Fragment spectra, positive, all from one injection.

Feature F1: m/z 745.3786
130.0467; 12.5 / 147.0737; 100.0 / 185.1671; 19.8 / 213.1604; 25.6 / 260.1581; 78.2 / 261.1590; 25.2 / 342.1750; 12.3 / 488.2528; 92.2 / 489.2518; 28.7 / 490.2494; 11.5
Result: Formula C40H47F3N8O3 ([M+H]+), rings plus double bonds: 20. No structure assigned. Elutes at 294 s.
Peak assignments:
- 213.1604 C11H21N2O2+

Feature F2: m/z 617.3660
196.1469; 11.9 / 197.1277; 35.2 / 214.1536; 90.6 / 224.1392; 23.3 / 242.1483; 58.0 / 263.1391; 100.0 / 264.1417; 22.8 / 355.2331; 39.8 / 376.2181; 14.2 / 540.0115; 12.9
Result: C31H49N6O7+; most likely C31H48N6O7 as [M+H]+. No structure assigned. Class: Polypeptides. Elutes at 269 s.
Peak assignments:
- 197.1277 C10H17N2O2+
- 214.1536 C10H20N3O2+
- 224.1392 C11H18N3O2+
- 242.1483 C11H20N3O3+
- 263.1391 C14H19N2O3+
- 355.2331 C17H31N4O4+
- 376.2181 C15H30N5O6+

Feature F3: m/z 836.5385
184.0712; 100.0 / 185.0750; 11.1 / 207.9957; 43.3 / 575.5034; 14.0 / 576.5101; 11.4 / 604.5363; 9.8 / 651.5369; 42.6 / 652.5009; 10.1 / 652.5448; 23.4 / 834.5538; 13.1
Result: [M+H]+ of PS 40:6, C46H78NO10P (rule-based lipid annotation). Elutes at 791 s.
Peak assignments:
- 575.5034 C37H67O4+

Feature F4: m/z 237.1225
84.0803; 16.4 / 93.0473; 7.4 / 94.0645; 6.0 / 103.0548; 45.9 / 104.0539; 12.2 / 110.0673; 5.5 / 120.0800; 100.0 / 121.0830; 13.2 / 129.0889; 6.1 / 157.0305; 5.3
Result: C12H17N2O3+; most likely C12H16N2O3 as [M+H]+. No structure assigned. Class: Carboxylic acids and derivatives. Elutes at 124 s.
Peak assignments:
- 84.0803 C5H10N+
- 94.0645 C6H8N+
- 103.0548 C8H7+
- 120.0800 C8H10N+

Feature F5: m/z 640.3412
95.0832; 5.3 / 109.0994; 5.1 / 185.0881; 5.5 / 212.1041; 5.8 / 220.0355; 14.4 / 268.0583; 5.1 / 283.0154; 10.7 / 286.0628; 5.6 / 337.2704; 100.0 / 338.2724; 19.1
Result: C29H55NO12P+; most likely C29H54NO12P as [M+H]+. No structure assigned. Class: Glycerophospholipids. Elutes at 367 s.
Structure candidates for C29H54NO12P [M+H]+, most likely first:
- CCCCCC=CCC=CCCCCCCCC(=O)OC(CO)COP(=O)(O)OCCNCC1(O)OCC(O)C(O)C1O: 0.19
- CCCCCC=CCC=CCCCCCCCC(=O)OCC(O)COP(=O)(O)OCCNCC1(O)OCC(O)C(O)C1O: 0.18
- none of these: 0.63
Peak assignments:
- 212.1041 C7H19NO4P+
- 220.0355 C7H11NO5P+
- 283.0154 C15H8O4P+
- 337.2704 C21H37O3+

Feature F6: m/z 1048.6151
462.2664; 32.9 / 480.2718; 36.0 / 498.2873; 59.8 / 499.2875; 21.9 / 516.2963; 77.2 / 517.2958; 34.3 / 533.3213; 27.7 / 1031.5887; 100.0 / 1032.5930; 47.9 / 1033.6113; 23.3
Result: Ion formula C52H94N3O14S2+; adduct and structure open. This ion alone may not settle the call. Elutes at 268 s.
Peak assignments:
- 1031.5887 C52H91N2O14S2+ loss of NH3

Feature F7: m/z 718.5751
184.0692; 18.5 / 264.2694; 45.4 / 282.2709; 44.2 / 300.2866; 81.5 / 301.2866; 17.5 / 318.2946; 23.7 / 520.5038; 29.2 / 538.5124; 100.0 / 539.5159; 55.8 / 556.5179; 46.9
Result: C40H80NO9+; most likely C40H79NO9 as [M+H]+. No structure assigned. Class: Fatty Acyls. Elutes at 604 s.
Peak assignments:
- 264.2694 C18H34N+
- 301.2866 C22H37+
- 520.5038 C34H66NO2+
- 538.5124 C38H66O+•
- 539.5159 C38H67O+
- 556.5179 C38H68O2+•

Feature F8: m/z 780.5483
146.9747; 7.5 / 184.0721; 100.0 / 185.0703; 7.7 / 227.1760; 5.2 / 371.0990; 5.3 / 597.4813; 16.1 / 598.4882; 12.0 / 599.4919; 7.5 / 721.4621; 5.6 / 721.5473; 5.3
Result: [M+H]+ of PC 36:5, C44H78NO8P (rule-based lipid annotation). Elutes at 647 s.
Peak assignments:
- 184.0721 C5H15NO4P+

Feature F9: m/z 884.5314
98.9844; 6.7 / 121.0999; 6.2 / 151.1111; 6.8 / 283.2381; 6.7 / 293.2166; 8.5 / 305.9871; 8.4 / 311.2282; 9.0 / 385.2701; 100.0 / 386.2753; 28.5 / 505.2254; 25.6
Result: Unknown. Elutes at 640 s.

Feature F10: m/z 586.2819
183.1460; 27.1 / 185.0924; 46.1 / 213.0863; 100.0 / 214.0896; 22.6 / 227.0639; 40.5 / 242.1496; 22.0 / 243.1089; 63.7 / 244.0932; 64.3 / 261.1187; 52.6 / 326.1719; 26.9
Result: C24H40N7O10+; most likely C24H39N7O10 as [M+H]+. No structure assigned. Class: Polypeptides. Elutes at 127 s.
Structure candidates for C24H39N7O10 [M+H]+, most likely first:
- CC(C)CC(NC(=O)C1CCCN1C(=O)C(N)CC(=O)O)C(=O)NC(CCC(N)=O)C(=O)NC(CC(N)=O)C(=O)O (in silico): 0.12
- none of these: 0.88
Peak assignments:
- 185.0924 C8H13N2O3+
- 242.1496 C11H20N3O3+
- 243.1089 C9H15N4O4+
- 261.1187 C9H17N4O5+

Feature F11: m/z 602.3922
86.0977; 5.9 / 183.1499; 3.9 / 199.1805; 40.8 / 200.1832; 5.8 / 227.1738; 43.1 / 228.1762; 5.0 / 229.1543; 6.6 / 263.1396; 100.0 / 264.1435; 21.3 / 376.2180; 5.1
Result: C32H52N5O6+; most likely C32H51N5O6 as [M+H]+. No structure assigned. Class: Polypeptides. Elutes at 278 s.
Structure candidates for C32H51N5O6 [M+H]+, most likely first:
- CCC(C)C(N)C(=O)NC(C(=O)NC(C(=O)N1CCCC1C(=O)NC(Cc1ccccc1)C(=O)O)C(C)CC)C(C)CC (in silico): 0.11
- none of these: 0.89
Peak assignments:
- 199.1805 C11H23N2O+
- 229.1543 C11H21N2O3+
- 263.1396 C14H19N2O3+
- 376.2180 C15H30N5O6+

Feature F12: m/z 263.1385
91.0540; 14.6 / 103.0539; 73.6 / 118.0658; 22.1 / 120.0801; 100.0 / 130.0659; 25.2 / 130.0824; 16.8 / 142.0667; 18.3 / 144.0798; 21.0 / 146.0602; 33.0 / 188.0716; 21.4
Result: C14H19N2O3+; most likely C14H18N2O3 as [M+H]+. No structure assigned. Elutes at 171 s.
Peak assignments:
- 91.0540 C7H7+
- 103.0539 C8H7+
- 118.0658 C8H8N+
- 120.0801 C8H10N+
- 130.0659 C9H8N+
- 144.0798 C10H10N+
- 146.0602 C9H8NO+
- 188.0716 C11H10NO2+ loss of C3H9NO

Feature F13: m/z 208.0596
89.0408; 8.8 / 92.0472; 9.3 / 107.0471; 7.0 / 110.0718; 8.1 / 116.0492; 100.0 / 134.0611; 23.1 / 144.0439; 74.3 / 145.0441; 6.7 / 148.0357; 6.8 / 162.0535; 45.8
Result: C10H10NO4+; most likely C10H9NO4 as [M+H]+. No structure assigned. Class: Indoles and derivatives. Elutes at 170 s.
Structure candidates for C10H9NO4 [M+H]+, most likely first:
- 2-(7-hydroxy-2-oxo-1,3-dihydroindol-3-yl)acetic acid, O=C(O)CC1C(=O)Nc2c(O)cccc21: 0.14
- 2-(6-hydroxy-2-oxo-1,3-dihydroindol-3-yl)acetic acid, O=C(O)CC1C(=O)Nc2cc(O)ccc21: 0.05
- 2-(5-hydroxy-2-oxo-1,3-dihydroindol-3-yl)acetic acid, O=C(O)CC1C(=O)Nc2ccc(O)cc21 (in silico): 0.03
- none of these: 0.78
Peak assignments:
- 116.0492 C8H6N+ loss of C2H4O4
- 144.0439 C9H6NO+ loss of CH2O2 + H2O
- 162.0535 C9H8NO2+ loss of CH2O2

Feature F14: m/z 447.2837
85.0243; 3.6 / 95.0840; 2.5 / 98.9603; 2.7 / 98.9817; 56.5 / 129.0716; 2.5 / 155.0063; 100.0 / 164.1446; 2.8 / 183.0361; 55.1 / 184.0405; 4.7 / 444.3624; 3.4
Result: No annotation. Elutes at 467 s.

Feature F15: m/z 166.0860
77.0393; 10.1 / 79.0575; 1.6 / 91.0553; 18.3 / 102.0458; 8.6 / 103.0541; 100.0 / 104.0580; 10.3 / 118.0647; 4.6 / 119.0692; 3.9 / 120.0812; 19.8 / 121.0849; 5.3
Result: [M+H]+ of C9H11NO2. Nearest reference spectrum Phenylalanine, NC(Cc1ccccc1)C(=O)O; the fit is partial, so an isomer is as likely. Compound class: Carboxylic acids and derivatives. Elutes at 61 s.
Peak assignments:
- 77.0393 C6H5+ loss of C3H7NO2
- 91.0553 C7H7+ loss of C2H5NO2
- 103.0541 C8H7+ loss of CH5NO2
- 118.0647 C8H8N+ loss of CH4O2
- 120.0812 C8H10N+ loss of CH2O2

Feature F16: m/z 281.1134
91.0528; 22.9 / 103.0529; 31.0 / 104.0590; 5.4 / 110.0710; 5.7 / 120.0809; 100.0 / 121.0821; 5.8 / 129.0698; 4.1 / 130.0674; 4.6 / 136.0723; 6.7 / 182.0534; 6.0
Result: C13H17N2O5+; most likely C13H16N2O5 as [M+H]+. No structure assigned. Class: Carboxylic acids and derivatives. Elutes at 130 s.
Structure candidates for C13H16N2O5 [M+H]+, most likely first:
- H-phe-asp-oh, NC(Cc1ccccc1)C(=O)NC(CC(=O)O)C(=O)O: 0.23
- Asp-Phe, NC(CC(=O)O)C(=O)NC(Cc1ccccc1)C(=O)O: 0.04
- CC(NC(=O)NC(Cc1ccccc1)C(=O)O)C(=O)O (in silico): 0.03
- none of these: 0.70
Peak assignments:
- 91.0528 C7H7+
- 103.0529 C8H7+
- 120.0809 C8H10N+
- 129.0698 C10H9+

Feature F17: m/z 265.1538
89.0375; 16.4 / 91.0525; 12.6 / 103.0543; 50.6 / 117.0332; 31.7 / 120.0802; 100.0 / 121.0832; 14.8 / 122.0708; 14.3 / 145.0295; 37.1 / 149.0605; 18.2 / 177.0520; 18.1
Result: C14H21N2O3+; most likely C14H20N2O3 as [M+H]+. No structure assigned. Class: Carboxylic acids and derivatives. Elutes at 173 s.
Structure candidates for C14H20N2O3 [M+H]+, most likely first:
- Valylphenylalanine, CC(C)C(N)C(=O)NC(Cc1ccccc1)C(=O)O: 0.09
- Phenylalanylvaline, CC(C)C(NC(=O)C(N)Cc1ccccc1)C(=O)O: 0.04
- 2-(5-aminopentanoylamino)-3-phenylpropanoic acid, NCCCCC(=O)NC(Cc1ccccc1)C(=O)O: 0.04
- none of these: 0.83
Peak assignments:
- 89.0375 C7H5+
- 103.0543 C8H7+
- 117.0332 C8H5O+
- 120.0802 C8H10N+
- 149.0605 C9H9O2+

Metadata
Organism or sample type: Mus musculus
Instrument: maXis
Background: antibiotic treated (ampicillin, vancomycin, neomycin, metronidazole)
Material: jejunum
Method: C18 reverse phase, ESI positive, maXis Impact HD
Treatment: gavage of Taurocholic acid
Extract: methanol-water (7:3)
Health: healthy
Study: Antibiotic Mice All Tissue
